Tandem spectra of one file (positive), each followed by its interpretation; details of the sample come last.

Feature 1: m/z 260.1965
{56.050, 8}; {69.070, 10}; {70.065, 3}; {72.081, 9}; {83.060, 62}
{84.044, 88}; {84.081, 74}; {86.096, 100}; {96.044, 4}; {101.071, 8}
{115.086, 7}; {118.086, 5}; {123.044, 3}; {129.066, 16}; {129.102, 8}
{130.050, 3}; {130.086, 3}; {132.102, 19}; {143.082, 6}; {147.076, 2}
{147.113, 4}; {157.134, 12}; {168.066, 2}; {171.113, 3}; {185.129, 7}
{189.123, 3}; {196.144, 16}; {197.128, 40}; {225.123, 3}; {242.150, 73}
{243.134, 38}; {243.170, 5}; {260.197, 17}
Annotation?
Likely formula C12H25N3O3 ([M+H]+, ion C12H26N3O3+). RT = 83 s.
Candidates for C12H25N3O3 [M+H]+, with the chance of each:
leucyllysine, CC(C)CC(N)C(=O)NC(CCCCN)C(=O)O (0.13)
isoleucyl-lysine, CCC(C)C(N)C(=O)NC(CCCCN)C(=O)O (0.04)
none of these (0.83)
Fragment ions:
m/z 56.050 C3H6N+
m/z 69.070 C5H9+
m/z 72.081 C4H10N+
m/z 83.060 C4H7N2+
m/z 84.044 C4H6NO+
m/z 84.081 C5H10N+
m/z 86.096 C5H12N+
m/z 96.044 C5H6NO+
m/z 101.071 C4H9N2O+
m/z 115.086 C5H11N2O+
m/z 118.086 C5H12NO2+
m/z 129.066 C5H9N2O2+
m/z 129.102 C6H13N2O+
m/z 132.102 C6H14NO2+
m/z 143.082 C6H11N2O2+
m/z 157.134 C8H17N2O+
m/z 185.129 C9H17N2O2+ (loss of C3H9NO)
m/z 196.144 C10H18N3O+ (loss of C2H8O2)
m/z 197.128 C10H17N2O2+ (loss of C2H9NO)
m/z 243.170 C12H23N2O3+ (loss of NH3)
m/z 260.197 C12H26N3O3+ (precursor)

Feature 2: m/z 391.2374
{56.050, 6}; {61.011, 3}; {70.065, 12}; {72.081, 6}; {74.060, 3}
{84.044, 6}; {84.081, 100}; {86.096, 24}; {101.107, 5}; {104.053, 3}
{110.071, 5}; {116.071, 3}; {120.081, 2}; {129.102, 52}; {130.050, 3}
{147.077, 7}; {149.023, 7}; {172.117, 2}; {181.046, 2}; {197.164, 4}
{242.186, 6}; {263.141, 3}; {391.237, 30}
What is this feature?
Likely formula C17H34N4O4S ([M+H]+, ion C17H35N4O4S+). RT = 187 s.
Fragment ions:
m/z 56.050 C3H6N+
m/z 70.065 C4H8N+
m/z 72.081 C4H10N+
m/z 84.044 C4H6NO+
m/z 84.081 C5H10N+
m/z 86.096 C5H12N+
m/z 101.107 C5H13N2+
m/z 110.071 C5H8N3+
m/z 129.102 C6H13N2O+
m/z 147.077 C5H11N2O3+
m/z 149.023 C8H5O3+
m/z 242.186 C12H24N3O2+
m/z 391.237 C17H35N4O4S+ (precursor)

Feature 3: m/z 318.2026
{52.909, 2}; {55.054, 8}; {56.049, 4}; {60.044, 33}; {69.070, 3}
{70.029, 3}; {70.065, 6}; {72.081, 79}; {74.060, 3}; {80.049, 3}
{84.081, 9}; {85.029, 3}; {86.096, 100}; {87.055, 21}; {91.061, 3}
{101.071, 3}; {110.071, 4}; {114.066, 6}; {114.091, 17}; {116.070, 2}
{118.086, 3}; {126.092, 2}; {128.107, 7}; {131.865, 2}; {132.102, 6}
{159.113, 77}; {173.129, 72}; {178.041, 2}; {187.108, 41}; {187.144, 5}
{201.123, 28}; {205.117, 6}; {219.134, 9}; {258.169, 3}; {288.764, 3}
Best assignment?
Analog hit: Ser-Ile | CCC(C)C(NC(=O)C(N)CO)C(=O)O | [M+H]+ | delta +99.0684 | +C5H9NO. Formula C14H27N3O5, [M+H]+. Treat the relationship as a lead only. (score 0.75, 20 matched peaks). RT = 222 s.
Fragment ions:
m/z 55.054 C4H7+
m/z 56.049 C3H6N+
m/z 60.044 C2H6NO+
m/z 69.070 C5H9+
m/z 70.065 C4H8N+
m/z 72.081 C4H10N+
m/z 74.060 C3H8NO+
m/z 84.081 C5H10N+
m/z 86.096 C5H12N+
m/z 87.055 C3H7N2O+
m/z 110.071 C5H8N3+
m/z 116.070 C5H10NO2+
m/z 118.086 C5H12NO2+
m/z 126.092 C7H12NO+
m/z 128.107 C7H14NO+
m/z 132.102 C6H14NO2+
m/z 159.113 C7H15N2O2+
m/z 173.129 C8H17N2O2+
m/z 187.108 C8H15N2O3+
m/z 201.123 C9H17N2O3+
m/z 219.134 C9H19N2O4+ (loss of C5H9NO)

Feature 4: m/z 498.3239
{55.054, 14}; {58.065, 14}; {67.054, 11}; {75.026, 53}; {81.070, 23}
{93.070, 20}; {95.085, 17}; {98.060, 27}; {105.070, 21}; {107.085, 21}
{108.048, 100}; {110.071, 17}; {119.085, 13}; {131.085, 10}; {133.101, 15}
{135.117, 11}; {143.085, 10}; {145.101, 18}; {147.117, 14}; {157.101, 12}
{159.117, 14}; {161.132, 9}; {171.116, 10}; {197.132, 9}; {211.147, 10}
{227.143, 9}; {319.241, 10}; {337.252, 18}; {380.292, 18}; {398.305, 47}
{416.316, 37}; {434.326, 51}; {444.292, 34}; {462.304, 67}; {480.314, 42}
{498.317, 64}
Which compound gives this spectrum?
Unassigned. RT = 309 s

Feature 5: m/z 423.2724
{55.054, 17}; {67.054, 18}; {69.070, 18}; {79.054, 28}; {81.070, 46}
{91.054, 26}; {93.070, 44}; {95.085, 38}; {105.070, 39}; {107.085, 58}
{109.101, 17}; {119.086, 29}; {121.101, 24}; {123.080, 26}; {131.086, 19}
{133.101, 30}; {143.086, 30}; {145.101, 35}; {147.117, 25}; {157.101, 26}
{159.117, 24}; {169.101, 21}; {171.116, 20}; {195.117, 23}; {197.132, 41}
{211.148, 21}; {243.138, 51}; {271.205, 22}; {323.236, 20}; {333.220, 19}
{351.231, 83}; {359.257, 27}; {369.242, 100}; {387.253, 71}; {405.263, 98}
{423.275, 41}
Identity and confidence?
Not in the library, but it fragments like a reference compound (CC(CCC(=O)O)C1CCC2C3C(=O)C(O)C4CC(O)CCC4(C)C3CCC12C) offset by +15.9949 = +O. So [M+H]+ of C24H38O6. The formula is firmer than the structure. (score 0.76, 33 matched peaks). RT = 318 s.
Fragment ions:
m/z 81.070 C6H9+
m/z 93.070 C7H9+
m/z 95.085 C7H11+
m/z 105.070 C8H9+
m/z 107.085 C8H11+
m/z 109.101 C8H13+
m/z 119.086 C9H11+
m/z 121.101 C9H13+
m/z 123.080 C8H11O+
m/z 131.086 C10H11+
m/z 133.101 C10H13+
m/z 143.086 C11H11+
m/z 145.101 C11H13+
m/z 147.117 C11H15+
m/z 157.101 C12H13+
m/z 159.117 C12H15+
m/z 169.101 C13H13+
m/z 171.116 C13H15+
m/z 197.132 C15H17+
m/z 211.148 C16H19+
m/z 323.236 C23H31O+
m/z 333.220 C24H29O+ (loss of H10O5)
m/z 351.231 C24H31O2+ (loss of H8O4)
m/z 359.257 C23H35O3+ (loss of CH2O2 + H2O)
m/z 369.242 C24H33O3+ (loss of 3 H2O)
m/z 387.253 C24H35O4+ (loss of 2 H2O)
m/z 405.263 C24H37O5+ (loss of H2O)
m/z 423.275 C24H39O6+ (precursor)

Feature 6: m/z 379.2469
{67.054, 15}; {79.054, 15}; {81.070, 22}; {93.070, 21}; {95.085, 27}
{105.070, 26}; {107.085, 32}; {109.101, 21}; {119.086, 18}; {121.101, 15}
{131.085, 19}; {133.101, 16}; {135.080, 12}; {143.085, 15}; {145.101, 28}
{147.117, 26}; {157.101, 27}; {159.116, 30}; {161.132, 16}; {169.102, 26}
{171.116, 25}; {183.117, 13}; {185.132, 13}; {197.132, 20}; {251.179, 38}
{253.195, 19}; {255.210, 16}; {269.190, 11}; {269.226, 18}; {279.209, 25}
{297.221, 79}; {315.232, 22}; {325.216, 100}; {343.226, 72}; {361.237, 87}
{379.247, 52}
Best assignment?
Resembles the [M+H-H2O]+ spectrum of aphidicolin (CC1(CO)C(O)CCC2(C)C1CCC1CC3CC12CCC3(O)CO, m/z 321.2424); the precursor differs by +C2H2O2. That gives C22H35O5+. Treat the relationship as a lead only. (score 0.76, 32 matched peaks). RT = 324 s.
Fragment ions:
m/z 67.054 C5H7+
m/z 79.054 C6H7+
m/z 81.070 C6H9+
m/z 93.070 C7H9+
m/z 95.085 C7H11+
m/z 105.070 C8H9+
m/z 107.085 C8H11+
m/z 109.101 C8H13+
m/z 119.086 C9H11+
m/z 121.101 C9H13+
m/z 131.085 C10H11+
m/z 133.101 C10H13+
m/z 143.085 C11H11+
m/z 145.101 C11H13+
m/z 147.117 C11H15+
m/z 157.101 C12H13+
m/z 159.116 C12H15+
m/z 161.132 C12H17+
m/z 171.116 C13H15+
m/z 185.132 C14H17+
m/z 197.132 C15H17+
m/z 255.210 C19H27+
m/z 315.232 C21H31O2+ (loss of CH2O2 + H2O)
m/z 325.216 C22H29O2+ (loss of 3 H2O)
m/z 343.226 C22H31O3+ (loss of 2 H2O)
m/z 361.237 C22H33O4+ (loss of H2O)
m/z 379.247 C22H35O5+ (precursor)

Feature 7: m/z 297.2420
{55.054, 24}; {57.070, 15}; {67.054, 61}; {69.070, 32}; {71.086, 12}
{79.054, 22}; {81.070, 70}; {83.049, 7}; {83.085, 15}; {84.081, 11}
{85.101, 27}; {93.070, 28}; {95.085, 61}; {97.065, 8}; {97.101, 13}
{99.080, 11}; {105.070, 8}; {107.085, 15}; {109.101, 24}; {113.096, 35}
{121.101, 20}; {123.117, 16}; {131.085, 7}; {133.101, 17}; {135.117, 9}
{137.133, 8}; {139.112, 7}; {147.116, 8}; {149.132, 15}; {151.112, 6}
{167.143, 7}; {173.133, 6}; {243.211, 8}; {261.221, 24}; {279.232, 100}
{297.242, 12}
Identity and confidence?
[M+H-H2O]+ of FA 18:1;O2, C18H34O4; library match, given at the level the spectrum supports. RT = 347 s.
Fragment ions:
m/z 55.054 C4H7+
m/z 57.070 C4H9+
m/z 67.054 C5H7+
m/z 69.070 C5H9+
m/z 71.086 C5H11+
m/z 79.054 C6H7+
m/z 81.070 C6H9+
m/z 83.085 C6H11+
m/z 85.101 C6H13+
m/z 93.070 C7H9+
m/z 95.085 C7H11+
m/z 97.101 C7H13+
m/z 99.080 C6H11O+
m/z 105.070 C8H9+
m/z 107.085 C8H11+
m/z 109.101 C8H13+
m/z 113.096 C7H13O+
m/z 121.101 C9H13+
m/z 123.117 C9H15+
m/z 131.085 C10H11+
m/z 133.101 C10H13+
m/z 135.117 C10H15+
m/z 137.133 C10H17+
m/z 147.116 C11H15+
m/z 149.132 C11H17+
m/z 151.112 C10H15O+
m/z 167.143 C11H19O+
m/z 243.211 C18H27+ (loss of 3 H2O)
m/z 261.221 C18H29O+ (loss of 2 H2O)
m/z 279.232 C18H31O2+ (loss of H2O)
m/z 297.242 C18H33O3+ (precursor)

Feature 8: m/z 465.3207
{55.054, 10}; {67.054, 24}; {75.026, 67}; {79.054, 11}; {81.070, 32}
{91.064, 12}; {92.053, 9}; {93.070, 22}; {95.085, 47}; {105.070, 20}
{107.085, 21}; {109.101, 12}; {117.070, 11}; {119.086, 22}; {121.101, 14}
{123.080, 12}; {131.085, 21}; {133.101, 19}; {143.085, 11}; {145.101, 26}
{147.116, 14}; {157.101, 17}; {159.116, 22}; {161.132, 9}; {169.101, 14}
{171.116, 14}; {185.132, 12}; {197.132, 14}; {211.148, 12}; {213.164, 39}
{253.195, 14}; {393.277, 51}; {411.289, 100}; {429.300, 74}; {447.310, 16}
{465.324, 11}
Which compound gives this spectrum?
The ion is C27H45O6+. RT = 350 s.
Fragment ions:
m/z 55.054 C4H7+
m/z 67.054 C5H7+
m/z 79.054 C6H7+
m/z 81.070 C6H9+
m/z 93.070 C7H9+
m/z 95.085 C7H11+
m/z 105.070 C8H9+
m/z 107.085 C8H11+
m/z 109.101 C8H13+
m/z 117.070 C9H9+
m/z 119.086 C9H11+
m/z 121.101 C9H13+
m/z 123.080 C8H11O+
m/z 131.085 C10H11+
m/z 133.101 C10H13+
m/z 143.085 C11H11+
m/z 145.101 C11H13+
m/z 147.116 C11H15+
m/z 157.101 C12H13+
m/z 159.116 C12H15+
m/z 161.132 C12H17+
m/z 169.101 C13H13+
m/z 171.116 C13H15+
m/z 185.132 C14H17+
m/z 197.132 C15H17+
m/z 211.148 C16H19+
m/z 213.164 C16H21+
m/z 253.195 C19H25+
m/z 393.277 C27H37O2+ (loss of H8O4)
m/z 411.289 C27H39O3+ (loss of 3 H2O)
m/z 429.300 C27H41O4+ (loss of 2 H2O)
m/z 447.310 C27H43O5+ (loss of H2O)
m/z 465.324 C27H45O6+ (precursor)

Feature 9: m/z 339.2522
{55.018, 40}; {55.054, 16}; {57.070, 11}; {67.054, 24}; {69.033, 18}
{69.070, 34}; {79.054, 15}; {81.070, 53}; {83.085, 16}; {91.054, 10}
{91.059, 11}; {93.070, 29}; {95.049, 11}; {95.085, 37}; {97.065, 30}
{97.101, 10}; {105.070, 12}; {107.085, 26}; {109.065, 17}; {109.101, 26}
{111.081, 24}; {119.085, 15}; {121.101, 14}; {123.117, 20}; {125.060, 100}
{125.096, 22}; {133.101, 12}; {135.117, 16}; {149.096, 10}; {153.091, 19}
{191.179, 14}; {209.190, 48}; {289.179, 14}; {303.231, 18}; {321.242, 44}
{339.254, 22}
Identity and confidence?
The ion is C20H35O4+. RT = 367 s.
Fragment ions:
m/z 55.018 C3H3O+
m/z 55.054 C4H7+
m/z 57.070 C4H9+
m/z 67.054 C5H7+
m/z 69.033 C4H5O+
m/z 69.070 C5H9+
m/z 79.054 C6H7+
m/z 81.070 C6H9+
m/z 83.085 C6H11+
m/z 91.054 C7H7+
m/z 93.070 C7H9+
m/z 95.049 C6H7O+
m/z 95.085 C7H11+
m/z 97.065 C6H9O+
m/z 97.101 C7H13+
m/z 105.070 C8H9+
m/z 107.085 C8H11+
m/z 109.065 C7H9O+
m/z 109.101 C8H13+
m/z 111.081 C7H11O+
m/z 119.085 C9H11+
m/z 121.101 C9H13+
m/z 123.117 C9H15+
m/z 125.060 C7H9O2+
m/z 125.096 C8H13O+
m/z 133.101 C10H13+
m/z 135.117 C10H15+
m/z 149.096 C10H13O+
m/z 153.091 C9H13O2+
m/z 191.179 C14H23+
m/z 209.190 C14H25O+
m/z 303.231 C20H31O2+ (loss of 2 H2O)
m/z 321.242 C20H33O3+ (loss of H2O)
m/z 339.254 C20H35O4+ (precursor)

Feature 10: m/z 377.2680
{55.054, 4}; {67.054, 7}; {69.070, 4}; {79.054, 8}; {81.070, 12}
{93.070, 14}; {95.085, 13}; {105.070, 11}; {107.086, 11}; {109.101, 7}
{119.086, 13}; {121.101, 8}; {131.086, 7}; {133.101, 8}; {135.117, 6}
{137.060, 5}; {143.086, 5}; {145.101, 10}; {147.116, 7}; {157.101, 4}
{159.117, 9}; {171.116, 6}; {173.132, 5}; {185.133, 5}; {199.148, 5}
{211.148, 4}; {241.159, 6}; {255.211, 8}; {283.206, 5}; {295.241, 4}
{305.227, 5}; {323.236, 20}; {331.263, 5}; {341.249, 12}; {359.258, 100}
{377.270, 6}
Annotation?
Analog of Alfaxalone (CC(=O)C1CCC2C3CCC4CC(O)CCC4(C)C3C(=O)CC12C); mass difference +44.0262, +C2H4O. So [M+H]+ of C23H36O4. Treat the relationship as a lead only. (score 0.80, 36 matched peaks). RT = 371 s.
Fragment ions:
m/z 55.054 C4H7+
m/z 67.054 C5H7+
m/z 69.070 C5H9+
m/z 79.054 C6H7+
m/z 81.070 C6H9+
m/z 93.070 C7H9+
m/z 95.085 C7H11+
m/z 105.070 C8H9+
m/z 107.086 C8H11+
m/z 109.101 C8H13+
m/z 119.086 C9H11+
m/z 121.101 C9H13+
m/z 131.086 C10H11+
m/z 133.101 C10H13+
m/z 135.117 C10H15+
m/z 143.086 C11H11+
m/z 145.101 C11H13+
m/z 147.116 C11H15+
m/z 157.101 C12H13+
m/z 159.117 C12H15+
m/z 171.116 C13H15+
m/z 173.132 C13H17+
m/z 185.133 C14H17+
m/z 199.148 C15H19+
m/z 255.211 C19H27+
m/z 323.236 C23H31O+ (loss of 3 H2O)
m/z 359.258 C23H35O3+ (loss of H2O)
m/z 377.270 C23H37O4+ (precursor)

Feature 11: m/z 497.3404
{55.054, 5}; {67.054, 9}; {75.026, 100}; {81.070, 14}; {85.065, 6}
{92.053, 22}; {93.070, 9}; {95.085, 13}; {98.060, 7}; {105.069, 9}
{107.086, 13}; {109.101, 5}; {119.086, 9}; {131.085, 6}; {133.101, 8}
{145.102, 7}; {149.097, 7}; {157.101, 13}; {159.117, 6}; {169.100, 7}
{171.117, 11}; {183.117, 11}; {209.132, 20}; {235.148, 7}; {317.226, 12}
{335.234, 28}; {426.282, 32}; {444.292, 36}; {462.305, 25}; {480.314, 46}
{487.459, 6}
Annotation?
The ion is C27H49N2O4S+. RT = 373 s.
Fragment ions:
m/z 55.054 C4H7+
m/z 67.054 C5H7+
m/z 75.026 C3H7S+
m/z 81.070 C6H9+
m/z 85.065 C5H9O+
m/z 92.053 C3H10NS+
m/z 93.070 C7H9+
m/z 95.085 C7H11+
m/z 98.060 C5H8NO+
m/z 105.069 C8H9+
m/z 107.086 C8H11+
m/z 109.101 C8H13+
m/z 119.086 C9H11+
m/z 131.085 C10H11+
m/z 133.101 C10H13+
m/z 145.102 C11H13+
m/z 149.097 C10H13O+
m/z 157.101 C12H13+
m/z 159.117 C12H15+
m/z 169.100 C13H13+
m/z 171.117 C13H15+
m/z 183.117 C14H15+
m/z 426.282 C27H40NOS+ (loss of H9NO3)
m/z 444.292 C27H42NO2S+ (loss of 2 H2O + NH3)
m/z 462.305 C27H44NO3S+ (loss of H2O + NH3)
m/z 480.314 C27H46NO4S+ (loss of NH3)

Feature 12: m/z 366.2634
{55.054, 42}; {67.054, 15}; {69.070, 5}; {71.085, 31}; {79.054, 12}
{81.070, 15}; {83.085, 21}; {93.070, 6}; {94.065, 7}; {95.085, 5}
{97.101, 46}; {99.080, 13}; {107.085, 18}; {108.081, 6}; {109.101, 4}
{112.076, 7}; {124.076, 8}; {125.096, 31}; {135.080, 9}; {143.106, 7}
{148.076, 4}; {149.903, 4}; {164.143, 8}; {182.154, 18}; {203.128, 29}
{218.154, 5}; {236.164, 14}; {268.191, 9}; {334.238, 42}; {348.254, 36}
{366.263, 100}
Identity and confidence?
The ion is C21H36NO4+. RT = 456 s.
Fragment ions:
m/z 55.054 C4H7+
m/z 67.054 C5H7+
m/z 69.070 C5H9+
m/z 71.085 C5H11+
m/z 79.054 C6H7+
m/z 81.070 C6H9+
m/z 83.085 C6H11+
m/z 93.070 C7H9+
m/z 94.065 C6H8N+
m/z 95.085 C7H11+
m/z 97.101 C7H13+
m/z 99.080 C6H11O+
m/z 107.085 C8H11+
m/z 108.081 C7H10N+
m/z 109.101 C8H13+
m/z 112.076 C6H10NO+
m/z 124.076 C7H10NO+
m/z 125.096 C8H13O+
m/z 135.080 C9H11O+
m/z 143.106 C8H15O2+
m/z 148.076 C9H10NO+
m/z 164.143 C11H18N+
m/z 182.154 C11H20NO+
m/z 203.128 C10H19O4+
m/z 218.154 C14H20NO+
m/z 236.164 C14H22NO2+
m/z 268.191 C15H26NO3+ (loss of C6H10O)
m/z 334.238 C20H32NO3+ (loss of CH4O)
m/z 348.254 C21H34NO3+ (loss of H2O)
m/z 366.263 C21H36NO4+ (precursor)

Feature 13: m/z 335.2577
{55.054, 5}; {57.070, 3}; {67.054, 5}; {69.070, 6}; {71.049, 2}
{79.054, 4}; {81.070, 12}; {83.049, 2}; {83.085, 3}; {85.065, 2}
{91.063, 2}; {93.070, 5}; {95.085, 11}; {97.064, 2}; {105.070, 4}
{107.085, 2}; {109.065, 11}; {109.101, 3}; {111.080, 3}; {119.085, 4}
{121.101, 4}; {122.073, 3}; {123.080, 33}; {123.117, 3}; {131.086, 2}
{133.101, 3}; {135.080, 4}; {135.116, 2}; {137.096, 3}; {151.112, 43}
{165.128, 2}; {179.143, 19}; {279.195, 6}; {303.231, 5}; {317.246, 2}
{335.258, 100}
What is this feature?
Level 3: related to FA 18:3 methyl ester, with +C2H2O (+42.0106 Da). Ion C21H35O3+, neutral C21H34O3. The scaffold is a hypothesis. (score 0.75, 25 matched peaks). RT = 487 s.
Fragment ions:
m/z 55.054 C4H7+
m/z 57.070 C4H9+
m/z 67.054 C5H7+
m/z 69.070 C5H9+
m/z 79.054 C6H7+
m/z 81.070 C6H9+
m/z 83.085 C6H11+
m/z 85.065 C5H9O+
m/z 93.070 C7H9+
m/z 95.085 C7H11+
m/z 97.064 C6H9O+
m/z 105.070 C8H9+
m/z 107.085 C8H11+
m/z 109.065 C7H9O+
m/z 109.101 C8H13+
m/z 111.080 C7H11O+
m/z 119.085 C9H11+
m/z 121.101 C9H13+
m/z 123.080 C8H11O+
m/z 123.117 C9H15+
m/z 131.086 C10H11+
m/z 133.101 C10H13+
m/z 135.080 C9H11O+
m/z 135.116 C10H15+
m/z 137.096 C9H13O+
m/z 151.112 C10H15O+
m/z 179.143 C12H19O+
m/z 303.231 C20H31O2+ (loss of CH4O)
m/z 335.258 C21H35O3+ (precursor)

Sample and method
Sample origin: Mus musculus
MS platform: Q Exactive
Sample: extract: 70% methanol; genotype: Baat knockout; material: feces
Project: BAAT knockout mouse metabolome
Tags: Mouse, bile acid, BAAT
